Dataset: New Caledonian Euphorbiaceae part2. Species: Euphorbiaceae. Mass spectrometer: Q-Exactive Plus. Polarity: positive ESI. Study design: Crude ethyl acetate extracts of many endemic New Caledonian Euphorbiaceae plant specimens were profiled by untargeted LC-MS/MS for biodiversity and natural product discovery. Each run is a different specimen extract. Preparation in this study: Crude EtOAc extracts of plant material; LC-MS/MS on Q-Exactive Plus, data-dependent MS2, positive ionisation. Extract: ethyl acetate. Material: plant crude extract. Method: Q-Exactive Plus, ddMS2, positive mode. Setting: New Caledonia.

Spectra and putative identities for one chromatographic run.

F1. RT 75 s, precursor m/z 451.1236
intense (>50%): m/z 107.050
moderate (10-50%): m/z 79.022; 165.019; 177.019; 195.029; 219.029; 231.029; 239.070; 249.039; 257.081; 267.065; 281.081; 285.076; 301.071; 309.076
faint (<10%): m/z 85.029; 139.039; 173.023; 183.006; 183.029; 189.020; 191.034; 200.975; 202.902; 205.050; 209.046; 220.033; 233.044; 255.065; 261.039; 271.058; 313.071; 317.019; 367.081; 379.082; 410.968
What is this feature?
Level 3: C21H22O11 | [M+H]+ | O=C1c2c(cc(O)c(C3OC(CO)C(O)C(O)C3O)c2O)OC(c2ccc(O)cc2)C1O or isomer.
Annotated peaks: 107.050 = C7H7O+ | 139.039 = C7H7O3+ | 165.019 = C8H5O4+ | 177.019 = C9H5O4+ | 183.029 = C8H7O5+ | 191.034 = C10H7O4+ | 195.029 = C9H7O5+ | 205.050 = C11H9O4+ | 219.029 = C11H7O5+ | 231.029 = C12H7O5+ | 239.070 = C15H11O3+ | 249.039 = C12H9O6+ | 255.065 = C15H11O4+ | 257.081 = C15H13O4+ | 261.039 = C13H9O6+ | 267.065 = C16H11O4+ | 281.081 = C17H13O4+ | 285.076 = C16H13O5+ | 301.071 = C16H13O6+ | 309.076 = C18H13O5+ | 313.071 = C17H13O6+ | 367.081 = C20H15O7+ (loss of CH8O4) | 379.082 = C21H15O7+ (loss of H8O4)

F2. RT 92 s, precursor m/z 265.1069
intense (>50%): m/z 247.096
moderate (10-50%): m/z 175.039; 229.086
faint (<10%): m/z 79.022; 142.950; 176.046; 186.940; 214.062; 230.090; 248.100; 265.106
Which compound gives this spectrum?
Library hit: Peusedanol; C14H16O5; [M+H]+; o1c(=O)ccc2cc(CC(O)C(C)(C)O)c(O)cc12. Class: Phenylpropanoids and polyketides > Coumarins and derivatives.
Annotated peaks: 175.039 = C10H7O3+ (piece *Cc1cc2ccc(=O)oc2cc1O) | 229.086 = C14H13O3+ (loss of 2 H2O) | 247.096 = C14H15O4+ (loss of H2O) | 265.106 = C14H17O5+ precursor

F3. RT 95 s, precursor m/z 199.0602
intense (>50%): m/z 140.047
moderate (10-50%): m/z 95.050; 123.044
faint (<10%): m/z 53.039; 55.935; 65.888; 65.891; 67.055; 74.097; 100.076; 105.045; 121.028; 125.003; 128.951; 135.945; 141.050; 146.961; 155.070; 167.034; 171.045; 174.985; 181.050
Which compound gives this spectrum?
Syringic acid, C9H10O5, [M+H]+, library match (level 2). SMILES c1c(C(=O)O)cc(OC)c(O)c1OC. Compound class: Benzene and substituted derivatives.
Annotated peaks: 53.039 = C4H5+ | 67.055 = C5H7+ | 95.050 = C6H7O+ | 121.028 = C7H5O2+ (loss of C2H6O3) | 123.044 = C7H7O2+ (loss of C2H4O3) | 140.047 = C7H8O3+• | 155.070 = C8H11O3+ (loss of CO2) | 167.034 = C8H7O4+ (loss of CH4O) | 181.050 = C9H9O4+ (loss of H2O)

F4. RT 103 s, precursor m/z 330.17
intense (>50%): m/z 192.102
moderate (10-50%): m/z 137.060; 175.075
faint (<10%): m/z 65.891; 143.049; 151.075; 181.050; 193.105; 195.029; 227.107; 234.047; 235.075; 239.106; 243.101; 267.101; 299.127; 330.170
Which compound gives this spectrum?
[M+H]+ of Reticuline (C19H23NO4); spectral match. c1(O)cc2c(cc1OC)CCN(C)C2Cc1ccc(OC)c(O)c1. (Organoheterocyclic compounds > Isoquinolines and derivatives).
Annotated peaks: 137.060 = C8H9O2+ (piece *Cc1ccc(OC)c(O)c1) | 143.049 = C10H7O+ | 151.075 = C9H11O2+ | 175.075 = C11H11O2+ | 192.102 = C11H14NO2+ (piece *C1c2cc(O)c(OC)cc2CCN1C) | 227.107 = C15H15O2+ | 235.075 = C16H11O2+ (loss of C3H13NO2) | 239.106 = C16H15O2+ (loss of C3H9NO2) | 267.101 = C17H15O3+ (loss of C2H9NO) | 330.170 = C19H24NO4+ precursor

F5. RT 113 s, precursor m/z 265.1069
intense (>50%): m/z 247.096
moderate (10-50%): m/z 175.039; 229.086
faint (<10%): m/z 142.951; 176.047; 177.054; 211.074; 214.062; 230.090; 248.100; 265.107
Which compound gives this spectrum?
Putatively Peusedanol (C14H16O5, [M+H]+): CC(C)(O)C(O)Cc1cc2ccc(=O)oc2cc1O.
Annotated peaks: 175.039 = C10H7O3+ (piece *Cc1cc2ccc(=O)oc2cc1O) | 177.054 = C10H9O3+ (piece *Cc1cc2ccc(=O)oc2cc1O) | 229.086 = C14H13O3+ (loss of 2 H2O) | 247.096 = C14H15O4+ (loss of H2O) | 265.107 = C14H17O5+ precursor
